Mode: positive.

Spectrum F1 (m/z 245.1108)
245.111 (999) (C14H17N2S+ (precursor))
189.048 (751) (C10H9N2S+)
204.072 (725) (C11H12N2S+•)
203.064 (62) (C11H11N2S+)
171.092 (49) (C11H11N2+)
97.102 (29)
95.086 (25)
125.096 (24)
What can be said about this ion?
Likely formula C14H16N2S ([M+H]+, ion C14H17N2S+). Estimated probability 0.76. Eluted at 10.5 min.

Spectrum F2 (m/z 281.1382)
135.080 (999) (C9H11O+)
69.034 (365) (C4H5O+)
107.086 (353) (C8H11+)
57.034 (157) (C3H5O+)
83.050 (143) (C5H7O+)
85.029 (142) (C4H5O2+)
111.044 (129) (C6H7O2+)
91.039 (123) (C3H7O3+)
61.029 (120) (C2H5O2+)
129.055 (97) (C6H9O3+)
119.086 (70) (C9H11+)
147.065 (50) (C6H11O4+)
81.034 (47) (C5H5O+)
99.044 (42) (C5H7O2+)
Which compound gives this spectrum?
Composition C15H21O5+; not identified further. Estimated probability 1.00. Eluted at 10.5 min.
Candidates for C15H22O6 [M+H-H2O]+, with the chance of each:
  Cc1ccc(C2OC(CO)C(O)C(C(O)CO)O2)cc1C (27%)
  Cc1ccc(C2OCC(O)C(C(O)C(O)CO)O2)cc1C (9%)
  Cc1ccc(C2OCC(O)C(C(O)C(O)CO)O2)c(C)c1 (7%)
  not listed (57%)

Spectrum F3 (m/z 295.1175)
133.065 (999) (C9H9O+)
221.117 (463) (C13H17O3+)
85.029 (409) (C4H5O2+)
101.024 (177) (C4H5O3+)
193.122 (174) (C12H17O2+)
175.112 (129) (C12H15O+)
57.071 (127) (C4H9+)
239.128 (102) (C13H19O4+)
139.112 (100) (C9H15O+)
97.029 (98) (C5H5O2+)
203.107 (76) (C13H15O2+)
151.075 (63) (C9H11O2+)
127.039 (53) (C6H7O3+)
83.086 (50) (C6H11+)
179.107 (49) (C11H15O2+)
165.055 (45) (C9H9O3+)
121.101 (39)
161.096 (36)
107.086 (36)
133.101 (36)
99.045 (34)
Which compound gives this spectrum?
Composition C15H19O6+; not identified further. Estimated probability 0.99. Eluted at 10.5 min.

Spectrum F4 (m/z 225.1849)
95.086 (999) (C7H11+)
81.070 (645) (C6H9+)
109.101 (634) (C8H13+)
83.086 (571) (C6H11+)
97.102 (387) (C7H13+)
123.117 (288) (C9H15+)
67.055 (277) (C5H7+)
69.071 (243) (C5H9+)
55.055 (210) (C4H7+)
71.050 (193) (C4H7O+)
107.086 (184) (C8H11+)
189.164 (139) (C14H21+)
133.101 (134)
147.117 (118) (C11H15+)
93.070 (118) (C7H9+)
57.071 (114) (C4H9+)
225.185 (110) (C14H25O2+ (precursor))
179.179 (105) (C13H23+)
121.101 (98) (C9H13+)
149.132 (92) (C11H17+)
85.065 (91) (C5H9O+)
105.034 (85)
Identity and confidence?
Composition C14H25O2+; not identified further. Estimated probability 1.00. Eluted at 10.6 min.

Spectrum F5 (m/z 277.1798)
221.117 (999) (C13H17O3+)
277.179 (671) (C17H25O3+ (precursor))
235.169 (332) (C15H23O2+)
149.023 (303) (C8H5O3+)
165.055 (245) (C9H9O3+)
57.071 (218) (C4H9+)
121.101 (93) (C9H13+)
109.102 (92) (C8H13+)
193.122 (87) (C12H17O2+)
234.951 (82)
149.132 (81) (C11H17+)
259.206 (80)
55.055 (78) (C4H7+)
135.117 (50) (C10H15+)
95.086 (44) (C7H11+)
159.117 (43) (C12H15+)
259.169 (43)
123.117 (39)
69.071 (39)
93.070 (39)
137.060 (38)
157.050 (37)
Which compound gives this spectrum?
Composition C17H25O3+; not identified further. Estimated probability 0.99. Eluted at 10.6 min.

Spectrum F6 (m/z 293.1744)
219.174 (999) (C15H23O+)
101.060 (513) (C5H9O2+)
237.112 (490) (C13H17O4+)
293.174 (414) (C17H25O4+ (precursor))
57.071 (326) (C4H9+)
87.008 (229) (C3H3O3+)
265.180 (188)
191.107 (149) (C12H15O2+)
209.117 (144) (C12H17O3+)
163.112 (102) (C11H15O+)
135.044 (64) (C8H7O2+)
247.169 (62) (C16H23O2+)
109.102 (59) (C8H13+)
80.948 (58)
95.086 (53) (C7H11+)
59.050 (42) (C3H7O+)
139.015 (41)
81.070 (37)
Identity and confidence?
Composition C17H25O4+; not identified further. Estimated probability 0.99. Eluted at 10.6 min.

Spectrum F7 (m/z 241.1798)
95.086 (999) (C7H11+)
121.101 (879) (C9H13+)
69.071 (767) (C5H9+)
83.086 (708) (C6H11+)
97.102 (699) (C7H13+)
81.070 (672) (C6H9+)
135.117 (477) (C10H15+)
177.164 (476) (C13H21+)
107.086 (471) (C8H11+)
109.102 (446) (C8H13+)
93.070 (347) (C7H9+)
57.071 (345) (C4H9+)
97.065 (303) (C6H9O+)
139.112 (257) (C9H15O+)
111.081 (253) (C7H11O+)
125.096 (247) (C8H13O+)
67.055 (246) (C5H7+)
111.117 (240) (C8H15+)
71.086 (238) (C5H11+)
55.055 (194) (C4H7+)
123.117 (189) (C9H15+)
79.055 (144) (C6H7+)
Identity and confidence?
Composition C14H25O3+; not identified further. Estimated probability 1.00. Eluted at 10.7 min.

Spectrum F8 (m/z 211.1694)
139.112 (999) (C9H15O+)
95.086 (720) (C7H11+)
109.102 (690) (C8H13+)
211.169 (549) (C13H23O2+ (precursor))
57.034 (483) (C3H5O+)
165.164 (426) (C12H21+)
69.071 (378) (C5H9+)
81.071 (378) (C6H9+)
193.159 (375) (C13H21O+)
83.086 (318) (C6H11+)
123.117 (295) (C9H15+)
183.174 (279) (C12H23O+)
85.065 (269) (C5H9O+)
57.071 (265) (C4H9+)
97.102 (257) (C7H13+)
123.081 (198) (C8H11O+)
151.148 (182) (C11H19+)
55.055 (161) (C4H7+)
175.148 (159) (C13H19+)
111.081 (158) (C7H11O+)
71.050 (138) (C4H7O+)
71.086 (132) (C5H11+)
Identity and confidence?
Composition C13H23O2+; not identified further. Estimated probability 1.00. Eluted at 10.7 min.

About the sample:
Study organism: Bathymodiolus antarcticus|1684310
Mass spectrometer: Q Exactive
Preparation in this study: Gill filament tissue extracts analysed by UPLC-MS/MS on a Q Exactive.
Material: gill filament
Project: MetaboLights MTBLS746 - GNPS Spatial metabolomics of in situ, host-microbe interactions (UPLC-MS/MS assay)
